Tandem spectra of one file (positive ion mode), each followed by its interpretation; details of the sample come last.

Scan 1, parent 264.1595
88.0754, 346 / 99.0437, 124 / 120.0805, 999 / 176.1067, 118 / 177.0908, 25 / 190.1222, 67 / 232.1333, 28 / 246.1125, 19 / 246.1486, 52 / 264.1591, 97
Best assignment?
Composition C15H22NO3+; not identified further. Class: Benzene and substituted derivatives. RT = 8.8 min.
Peaks:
264.1591 C15H22NO3+ precursor
246.1486 C15H20NO2+
190.1222 C12H16NO+
176.1067 C11H14NO+
120.0805 C8H10N+
99.0437 C5H7O2+
88.0754 C4H10NO+

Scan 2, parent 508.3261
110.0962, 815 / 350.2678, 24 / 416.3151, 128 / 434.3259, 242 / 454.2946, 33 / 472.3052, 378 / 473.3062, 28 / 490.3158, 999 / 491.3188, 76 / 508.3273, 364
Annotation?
Composition C28H46NO7+; not identified further. RT = 8.8 min.
Peaks:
508.3273 C28H46NO7+ precursor
490.3158 C28H44NO6+
472.3052 C28H42NO5+
434.3259 C26H44NO4+
416.3151 C26H42NO3+
110.0962 C7H12N+

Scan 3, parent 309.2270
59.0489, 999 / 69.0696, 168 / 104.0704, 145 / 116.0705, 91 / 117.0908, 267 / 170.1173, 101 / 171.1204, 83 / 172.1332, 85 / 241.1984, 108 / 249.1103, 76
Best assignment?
C15H33O6+; most likely C15H32O6 as [M+H]+. No structure assigned. Class: Organooxygen compounds. RT = 8.2 min.
Chance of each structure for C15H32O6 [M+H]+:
PPG (5), CC(O)COC(C)COC(C)COC(C)COC(C)CO (0.29)
other (0.71)
Peaks:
117.0908 C6H13O2+
69.0696 C5H9+
59.0489 C3H7O+

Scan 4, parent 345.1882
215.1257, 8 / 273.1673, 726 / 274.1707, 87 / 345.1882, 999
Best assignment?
C15H30NaO7+; most likely C15H30O7 as [M+Na]+. No structure assigned. RT = 8.5 min.
Chance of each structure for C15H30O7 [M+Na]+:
CC(O)COC(C)COC(C)COC(C)COCCC(=O)O (0.22)
CC(O)COC(C)COC(C)COC(C)COC(C)C(=O)O (in silico) (0.12)
CCCCOCCOCCOCCOCCOCCC(=O)O (0.07)
other (0.59)
Peaks:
345.1882 C15H30NaO7+ precursor
273.1673 C12H26NaO5+

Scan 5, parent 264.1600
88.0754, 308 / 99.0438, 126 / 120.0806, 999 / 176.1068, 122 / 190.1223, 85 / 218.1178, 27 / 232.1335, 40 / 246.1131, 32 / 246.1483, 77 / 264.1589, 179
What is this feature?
C15H22NO3+; most likely C15H21NO3 as [M+H]+. No structure assigned. Class: Benzene and substituted derivatives. RT = 8.8 min.
Peaks:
264.1589 C15H22NO3+ precursor
246.1483 C15H20NO2+
190.1223 C12H16NO+
176.1068 C11H14NO+
120.0806 C8H10N+
99.0438 C5H7O2+
88.0754 C4H10NO+

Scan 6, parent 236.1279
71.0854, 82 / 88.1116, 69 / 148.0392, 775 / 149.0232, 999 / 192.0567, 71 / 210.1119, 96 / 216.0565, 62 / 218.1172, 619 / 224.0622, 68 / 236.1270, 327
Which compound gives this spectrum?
C13H18NO3+; most likely C13H17NO3 as [M+H]+. No structure assigned. Class: Benzene and substituted derivatives. RT = 8.7 min.
Chance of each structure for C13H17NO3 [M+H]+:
2-(2-methylbutylcarbamoyl)benzoic acid, CCC(C)CNC(=O)c1ccccc1C(=O)O (0.20)
2-(3-methylbutylcarbamoyl)benzoic acid, CC(C)CCNC(=O)c1ccccc1C(=O)O (0.05)
other (0.75)
Peaks:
236.1270 C13H18NO3+ precursor
218.1172 C13H16NO2+
210.1119 C11H16NO3+
149.0232 C8H5O3+
148.0392 C8H6NO2+
88.1116 C5H14N+
71.0854 C5H11+

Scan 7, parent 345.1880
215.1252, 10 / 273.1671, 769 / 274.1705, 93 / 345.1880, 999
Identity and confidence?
C15H30NaO7+; most likely C15H30O7 as [M+Na]+. No structure assigned. RT = 8.6 min.
Chance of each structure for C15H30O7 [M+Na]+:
CC(O)COC(C)COC(C)COC(C)COCCC(=O)O (0.22)
CC(O)COC(C)COC(C)COC(C)COC(C)C(=O)O (in silico) (0.12)
CCCCOCCOCCOCCOCCOCCC(=O)O (0.07)
other (0.59)
Peaks:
345.1880 C15H30NaO7+ precursor
273.1671 C12H26NaO5+

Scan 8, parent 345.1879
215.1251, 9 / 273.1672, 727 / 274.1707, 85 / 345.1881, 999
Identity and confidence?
C15H30NaO7+; most likely C15H30O7 as [M+Na]+. No structure assigned. RT = 8.5 min.
Chance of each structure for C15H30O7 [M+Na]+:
CC(O)COC(C)COC(C)COC(C)COCCC(=O)O (0.22)
CC(O)COC(C)COC(C)COC(C)COC(C)C(=O)O (in silico) (0.12)
CCCCOCCOCCOCCOCCOCCC(=O)O (0.07)
other (0.59)
Peaks:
345.1881 C15H30NaO7+ precursor
273.1672 C12H26NaO5+

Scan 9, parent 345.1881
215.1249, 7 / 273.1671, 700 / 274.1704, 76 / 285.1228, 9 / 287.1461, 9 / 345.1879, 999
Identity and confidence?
C15H30NaO7+; most likely C15H30O7 as [M+Na]+. No structure assigned. RT = 8.3 min.
Chance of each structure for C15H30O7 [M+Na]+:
CC(O)COC(C)COC(C)COC(C)COCCC(=O)O (0.22)
CC(O)COC(C)COC(C)COC(C)COC(C)C(=O)O (in silico) (0.12)
CCCCOCCOCCOCCOCCOCCC(=O)O (0.07)
other (0.59)
Peaks:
345.1879 C15H30NaO7+ precursor
273.1671 C12H26NaO5+

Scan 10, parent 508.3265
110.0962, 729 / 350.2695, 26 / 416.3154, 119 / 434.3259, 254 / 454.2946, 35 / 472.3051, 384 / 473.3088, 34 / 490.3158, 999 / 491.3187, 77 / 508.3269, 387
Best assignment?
Composition C28H46NO7+; not identified further. RT = 8.8 min.
Peaks:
508.3269 C28H46NO7+ precursor
490.3158 C28H44NO6+
472.3051 C28H42NO5+
434.3259 C26H44NO4+
416.3154 C26H42NO3+
110.0962 C7H12N+

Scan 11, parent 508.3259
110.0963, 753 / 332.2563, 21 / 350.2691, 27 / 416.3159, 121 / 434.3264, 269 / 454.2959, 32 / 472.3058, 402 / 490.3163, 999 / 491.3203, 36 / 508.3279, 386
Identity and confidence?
Composition C28H46NO7+; not identified further. RT = 8.6 min.
Peaks:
508.3279 C28H46NO7+ precursor
490.3163 C28H44NO6+
472.3058 C28H42NO5+
434.3264 C26H44NO4+
416.3159 C26H42NO3+
110.0963 C7H12N+

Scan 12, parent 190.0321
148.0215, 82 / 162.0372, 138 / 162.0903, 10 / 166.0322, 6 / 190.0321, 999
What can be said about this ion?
Composition C10H8NOS+; not identified further. RT = 8.9 min.
Chance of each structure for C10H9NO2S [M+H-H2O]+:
3-(1,3-benzothiazol-2-yl)propanoic acid, O=C(O)CCc1nc2ccccc2s1 (0.30)
other (0.70)
Peaks:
190.0321 C10H8NOS+ precursor
162.0372 C9H8NS+
148.0215 C8H6NS+

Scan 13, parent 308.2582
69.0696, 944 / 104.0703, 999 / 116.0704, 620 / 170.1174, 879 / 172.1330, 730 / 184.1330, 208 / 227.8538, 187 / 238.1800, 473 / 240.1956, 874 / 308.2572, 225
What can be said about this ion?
Composition C19H34NO2+; not identified further. RT = 8.8 min.
Peaks:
308.2572 C19H34NO2+ precursor
240.1956 C14H26NO2+
238.1800 C14H24NO2+
184.1330 C10H18NO2+
172.1330 C9H18NO2+
170.1174 C9H16NO2+
116.0704 C5H10NO2+
104.0703 C4H10NO2+
69.0696 C5H9+

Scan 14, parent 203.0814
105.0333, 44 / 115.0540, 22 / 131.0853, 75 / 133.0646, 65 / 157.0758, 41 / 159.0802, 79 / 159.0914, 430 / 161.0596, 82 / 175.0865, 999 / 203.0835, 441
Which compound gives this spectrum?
Composition C11H11N2O2+; not identified further. RT = 8.8 min.
Peaks:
203.0835 C11H11N2O2+ precursor
175.0865 C10H11N2O+
161.0596 C10H9O2+
159.0914 C10H11N2+
157.0758 C10H9N2+
133.0646 C9H9O+
131.0853 C10H11+
105.0333 C7H5O+

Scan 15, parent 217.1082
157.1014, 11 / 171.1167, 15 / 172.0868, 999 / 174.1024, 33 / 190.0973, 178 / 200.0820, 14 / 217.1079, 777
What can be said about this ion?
C11H13N4O+; most likely C11H12N4O as [M+H]+. No structure assigned. RT = 8.2 min.
Peaks:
217.1079 C11H13N4O+ precursor
190.0973 C10H12N3O+
172.0868 C10H10N3+

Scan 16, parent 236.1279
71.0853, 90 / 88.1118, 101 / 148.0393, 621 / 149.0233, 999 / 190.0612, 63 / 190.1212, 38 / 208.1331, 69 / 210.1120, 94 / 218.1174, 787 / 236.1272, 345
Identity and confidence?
C13H18NO3+; most likely C13H17NO3 as [M+H]+. No structure assigned. Class: Benzene and substituted derivatives. RT = 8.9 min.
Chance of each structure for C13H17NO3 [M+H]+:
2-(2-methylbutylcarbamoyl)benzoic acid, CCC(C)CNC(=O)c1ccccc1C(=O)O (0.20)
2-(3-methylbutylcarbamoyl)benzoic acid, CC(C)CCNC(=O)c1ccccc1C(=O)O (0.05)
other (0.75)
Peaks:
236.1272 C13H18NO3+ precursor
218.1174 C13H16NO2+
210.1120 C11H16NO3+
208.1331 C12H18NO2+
149.0233 C8H5O3+
148.0393 C8H6NO2+
88.1118 C5H14N+
71.0853 C5H11+

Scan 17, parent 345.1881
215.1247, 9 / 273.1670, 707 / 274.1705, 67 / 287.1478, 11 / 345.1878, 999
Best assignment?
C15H30NaO7+; most likely C15H30O7 as [M+Na]+. No structure assigned. RT = 8.3 min.
Chance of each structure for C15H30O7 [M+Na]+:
CC(O)COC(C)COC(C)COC(C)COCCC(=O)O (0.22)
CC(O)COC(C)COC(C)COC(C)COC(C)C(=O)O (in silico) (0.12)
CCCCOCCOCCOCCOCCOCCC(=O)O (0.07)
other (0.59)
Peaks:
345.1878 C15H30NaO7+ precursor
273.1670 C12H26NaO5+

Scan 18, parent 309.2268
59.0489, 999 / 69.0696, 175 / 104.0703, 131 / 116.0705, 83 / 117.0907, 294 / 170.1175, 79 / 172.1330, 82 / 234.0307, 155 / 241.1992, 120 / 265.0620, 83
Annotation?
C15H33O6+; most likely C15H32O6 as [M+H]+. No structure assigned. Class: Organooxygen compounds. RT = 8.4 min.
Chance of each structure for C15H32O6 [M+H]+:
PPG (5), CC(O)COC(C)COC(C)COC(C)COC(C)CO (0.30)
CC(O)COC(C)COCC(C)OCC(C)OCC(C)O (0.13)
other (0.57)
Peaks:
117.0907 C6H13O2+
69.0696 C5H9+
59.0489 C3H7O+

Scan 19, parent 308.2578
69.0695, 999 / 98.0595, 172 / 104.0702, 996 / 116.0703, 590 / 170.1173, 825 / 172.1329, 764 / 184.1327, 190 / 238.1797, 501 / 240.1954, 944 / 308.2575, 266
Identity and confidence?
Composition C19H34NO2+; not identified further. RT = 8.6 min.
Peaks:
308.2575 C19H34NO2+ precursor
240.1954 C14H26NO2+
238.1797 C14H24NO2+
184.1327 C10H18NO2+
172.1329 C9H18NO2+
170.1173 C9H16NO2+
116.0703 C5H10NO2+
104.0702 C4H10NO2+
98.0595 C5H8NO+
69.0695 C5H9+

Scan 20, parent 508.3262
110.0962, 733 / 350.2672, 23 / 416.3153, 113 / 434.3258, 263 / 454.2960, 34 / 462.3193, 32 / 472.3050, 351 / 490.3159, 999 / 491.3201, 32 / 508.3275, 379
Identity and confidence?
C28H46NO7+; most likely C28H45NO7 as [M+H]+. No structure assigned. RT = 8.6 min.
Chance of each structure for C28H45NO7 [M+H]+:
Borrelidin J, CC(CC(C)CC(C)C(O)C(C#N)=CC=CCC(O)C1CCCC1C(=O)O)CC(C)C(O)CC(=O)O (0.08)
CC1CCC2N(C1)CC1C(C(O)C(O)C3(O)C1CC14OCC5(O)C(O)CCC1(C)C5CCC34)C2(C)O (in silico) (0.08)
other (0.84)
Peaks:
508.3275 C28H46NO7+ precursor
490.3159 C28H44NO6+
472.3050 C28H42NO5+
434.3258 C26H44NO4+
416.3153 C26H42NO3+
110.0962 C7H12N+

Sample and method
Source given for the study: environmental samples
Mass spectrometer: Q Exactive
Preparation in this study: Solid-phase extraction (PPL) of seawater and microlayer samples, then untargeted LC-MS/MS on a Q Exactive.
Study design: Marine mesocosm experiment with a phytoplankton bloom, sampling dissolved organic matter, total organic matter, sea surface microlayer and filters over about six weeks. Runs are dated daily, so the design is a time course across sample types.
Setting: seaspray mesocosm
Material: dissolved organic matter
Extract: solid-phase extraction (PPL)
Dataset: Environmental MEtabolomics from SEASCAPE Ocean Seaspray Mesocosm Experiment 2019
